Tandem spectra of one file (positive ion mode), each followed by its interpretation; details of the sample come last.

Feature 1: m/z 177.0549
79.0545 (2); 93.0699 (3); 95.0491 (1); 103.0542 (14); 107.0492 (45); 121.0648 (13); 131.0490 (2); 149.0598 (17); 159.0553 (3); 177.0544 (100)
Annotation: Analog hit: 3-(2-hydroxyphenyl)propanoate | O=C(O)CCc1ccccc1O | [M+H-H2O]+ | delta +27.9949 | +CO. Ion formula C10H9O3+. The formula is firmer than the structure. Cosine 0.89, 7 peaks. Eluted at 2.8 min.
Peak assignments: m/z 79.0545 C6H7+ (loss of C4H2O3); m/z 93.0699 C7H9+ (loss of C3O3); m/z 95.0491 C6H7O+ (loss of C4H2O2); m/z 103.0542 C8H7+ (loss of C2H2O3); m/z 107.0492 C7H7O+ (loss of C3H2O2); m/z 121.0648 C8H9O+ (loss of C2O2); m/z 131.0490 C9H7O+ (loss of CH2O2); m/z 149.0598 C9H9O2+ (loss of CO); m/z 177.0544 C10H9O3+ (precursor)

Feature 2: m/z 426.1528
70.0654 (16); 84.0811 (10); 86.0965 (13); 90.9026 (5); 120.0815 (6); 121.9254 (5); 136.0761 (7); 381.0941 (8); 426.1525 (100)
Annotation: The ion is C21H25NNaO7+. This ion alone may not settle the call. Confidence 0.97. Eluted at 2.8 min.
Peak assignments: m/z 70.0654 C4H8N+; m/z 84.0811 C5H10N+; m/z 86.0965 C5H12N+; m/z 120.0815 C8H10N+; m/z 136.0761 C8H10NO+; m/z 381.0941 C19H18NaO7+ (loss of C2H7N); m/z 426.1525 C21H25NNaO7+ (precursor)

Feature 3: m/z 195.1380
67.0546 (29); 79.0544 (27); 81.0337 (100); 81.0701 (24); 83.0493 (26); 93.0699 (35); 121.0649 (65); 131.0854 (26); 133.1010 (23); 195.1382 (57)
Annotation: The ion is C12H19O2+. Confidence 1.00. Eluted at 2.8 min.
Peak assignments: m/z 67.0546 C5H7+ (loss of C7H12O2); m/z 79.0544 C6H7+ (loss of C6H12O2); m/z 81.0337 C5H5O+ (loss of C7H14O); m/z 81.0701 C6H9+ (loss of C6H10O2); m/z 83.0493 C5H7O+ (loss of C7H12O); m/z 93.0699 C7H9+ (loss of C5H10O2); m/z 121.0649 C8H9O+ (loss of C4H10O); m/z 131.0854 C10H11+ (loss of C2H8O2); m/z 133.1010 C10H13+ (loss of C2H6O2); m/z 195.1382 C12H19O2+ (precursor)

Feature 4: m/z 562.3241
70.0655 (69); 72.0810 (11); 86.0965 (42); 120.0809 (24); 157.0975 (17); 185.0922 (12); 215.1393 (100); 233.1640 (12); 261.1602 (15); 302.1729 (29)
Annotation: Likely formula C28H43N5O7 ([M+H]+, ion C28H44N5O7+). Likely class: Polypeptides. Confidence 0.98. Eluted at 2.8 min.
Peak assignments: m/z 70.0655 C4H8N+; m/z 72.0810 C4H10N+; m/z 86.0965 C5H12N+; m/z 120.0809 C8H10N+; m/z 157.0975 C7H13N2O2+; m/z 185.0922 C8H13N2O3+; m/z 215.1393 C10H19N2O3+; m/z 233.1640 C14H21N2O+; m/z 261.1602 C15H21N2O2+

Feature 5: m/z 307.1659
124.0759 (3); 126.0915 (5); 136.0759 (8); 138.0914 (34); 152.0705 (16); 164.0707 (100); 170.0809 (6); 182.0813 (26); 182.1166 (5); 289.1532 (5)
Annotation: The ion is C16H23N2O4+. Confidence 0.99. Eluted at 2.8 min.
Peak assignments: m/z 126.0915 C7H12NO+ (loss of C9H11NO3); m/z 136.0759 C8H10NO+ (loss of C8H13NO3); m/z 138.0914 C8H12NO+ (loss of C8H11NO3); m/z 152.0705 C8H10NO2+ (loss of C8H13NO2); m/z 164.0707 C9H10NO2+ (loss of C7H13NO2); m/z 170.0809 C8H12NO3+ (loss of C8H11NO); m/z 182.0813 C9H12NO3+ (loss of C7H11NO)

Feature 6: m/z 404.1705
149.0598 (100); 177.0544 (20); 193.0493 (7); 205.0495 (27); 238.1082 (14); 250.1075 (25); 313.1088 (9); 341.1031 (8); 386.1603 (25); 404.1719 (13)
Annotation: The ion is C21H26NO7+. Confidence 0.99. Eluted at 2.8 min.
Peak assignments: m/z 149.0598 C9H9O2+; m/z 177.0544 C10H9O3+; m/z 193.0493 C10H9O4+; m/z 205.0495 C11H9O4+ (loss of C10H17NO3); m/z 238.1082 C12H16NO4+ (loss of C9H10O3); m/z 250.1075 C13H16NO4+ (loss of C8H10O3); m/z 341.1031 C19H17O6+ (loss of C2H9NO); m/z 386.1603 C21H24NO6+ (loss of H2O); m/z 404.1719 C21H26NO7+ (precursor)

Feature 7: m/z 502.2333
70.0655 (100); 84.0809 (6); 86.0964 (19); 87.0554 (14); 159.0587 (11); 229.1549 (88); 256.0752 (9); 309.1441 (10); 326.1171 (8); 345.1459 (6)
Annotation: Likely formula C21H35N5O7S ([M+H]+, ion C21H36N5O7S+). Likely class: Polypeptides. Confidence 0.91. Eluted at 2.9 min.
Peak assignments: m/z 70.0655 C4H8N+; m/z 84.0809 C5H10N+; m/z 86.0964 C5H12N+; m/z 87.0554 C3H7N2O+; m/z 159.0587 C6H11N2OS+; m/z 229.1549 C11H21N2O3+; m/z 309.1441 C15H21N2O5+ (loss of C6H15N3O2S); m/z 326.1171 C14H20N3O4S+ (loss of C7H16N2O3)

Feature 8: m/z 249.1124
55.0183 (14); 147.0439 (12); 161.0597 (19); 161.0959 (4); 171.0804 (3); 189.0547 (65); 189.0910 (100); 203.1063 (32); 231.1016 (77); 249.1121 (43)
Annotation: The ion is C14H17O4+. Confidence 1.00. Eluted at 2.9 min.
Peak assignments: m/z 55.0183 C3H3O+ (loss of C11H14O3); m/z 147.0439 C9H7O2+ (loss of C5H10O2); m/z 161.0597 C10H9O2+ (loss of C4H8O2); m/z 161.0959 C11H13O+ (loss of C3H4O3); m/z 189.0547 C11H9O3+ (loss of C3H8O); m/z 189.0910 C12H13O2+ (loss of C2H4O2); m/z 203.1063 C13H15O2+ (loss of CH2O2); m/z 231.1016 C14H15O3+ (loss of H2O); m/z 249.1121 C14H17O4+ (precursor)

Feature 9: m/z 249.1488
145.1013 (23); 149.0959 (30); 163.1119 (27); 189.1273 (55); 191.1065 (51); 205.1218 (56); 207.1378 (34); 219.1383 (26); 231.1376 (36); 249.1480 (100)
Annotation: The ion is C15H21O3+. Confidence 1.00. Eluted at 2.6 min.
Peak assignments: m/z 145.1013 C11H13+ (loss of C4H8O3); m/z 149.0959 C10H13O+ (loss of C5H8O2); m/z 163.1119 C11H15O+ (loss of C4H6O2); m/z 189.1273 C13H17O+ (loss of C2H4O2); m/z 191.1065 C12H15O2+ (loss of C3H6O); m/z 205.1218 C13H17O2+ (loss of C2H4O); m/z 207.1378 C13H19O2+ (loss of C2H2O); m/z 219.1383 C14H19O2+ (loss of CH2O); m/z 231.1376 C15H19O2+ (loss of H2O); m/z 249.1480 C15H21O3+ (precursor)

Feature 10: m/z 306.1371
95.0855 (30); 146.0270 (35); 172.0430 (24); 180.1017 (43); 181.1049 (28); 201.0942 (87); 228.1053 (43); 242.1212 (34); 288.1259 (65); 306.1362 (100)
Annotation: Likely formula C13H23NO5S ([M+H]+, ion C13H24NO5S+). Likely class: Carboxylic acids and derivatives. Confidence 0.98. Eluted at 2.9 min.
Peak assignments: m/z 95.0855 C7H11+; m/z 146.0270 C5H8NO2S+ (loss of C8H16O3); m/z 172.0430 C7H10NO2S+ (loss of C6H14O3); m/z 180.1017 C10H14NO2+ (loss of C3H10O3S); m/z 181.1049 C11H17S+ (loss of C2H7NO5); m/z 201.0942 C10H17O2S+ (loss of C3H7NO3); m/z 228.1053 C11H18NO2S+ (loss of C2H6O3); m/z 242.1212 C12H20NO2S+ (loss of CH2O2 + H2O); m/z 288.1259 C13H22NO4S+ (loss of H2O); m/z 306.1362 C13H24NO5S+ (precursor)

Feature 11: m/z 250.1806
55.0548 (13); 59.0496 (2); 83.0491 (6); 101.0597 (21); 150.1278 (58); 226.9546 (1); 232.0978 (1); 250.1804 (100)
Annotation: The ion is C15H24NO2+. Confidence 1.00. Eluted at 2.6 min.
Peak assignments: m/z 55.0548 C4H7+ (loss of C11H17NO2); m/z 59.0496 C3H7O+ (loss of C12H17NO); m/z 83.0491 C5H7O+ (loss of C10H17NO); m/z 101.0597 C5H9O2+ (loss of C10H15N); m/z 150.1278 C10H16N+ (loss of C5H8O2); m/z 250.1804 C15H24NO2+ (precursor)

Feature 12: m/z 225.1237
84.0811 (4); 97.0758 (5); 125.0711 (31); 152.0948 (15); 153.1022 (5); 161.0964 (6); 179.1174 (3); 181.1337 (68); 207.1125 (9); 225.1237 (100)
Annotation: Likely formula C11H16N2O3 ([M+H]+, ion C11H17N2O3+). Confidence 0.71. Eluted at 2.7 min.
Peak assignments: m/z 84.0811 C5H10N+ (loss of C6H7NO3); m/z 97.0758 C5H9N2+ (loss of C6H8O3); m/z 125.0711 C6H9N2O+ (loss of C5H8O2); m/z 152.0948 C8H12N2O+•; m/z 153.1022 C8H13N2O+ (loss of C3H4O2); m/z 179.1174 C10H15N2O+ (loss of CH2O2); m/z 181.1337 C10H17N2O+ (loss of CO2); m/z 207.1125 C11H15N2O2+ (loss of H2O); m/z 225.1237 C11H17N2O3+ (precursor)

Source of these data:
Sample origin: Homo sapiens
Mass spectrometer: Q Exactive
Time: 14 days before diet
Treatment: Rox diet
Clinical group: rheumatoid arthritis
Material: feces
Data set: Pilot Data - Human Rheumatoid arthritis
Repository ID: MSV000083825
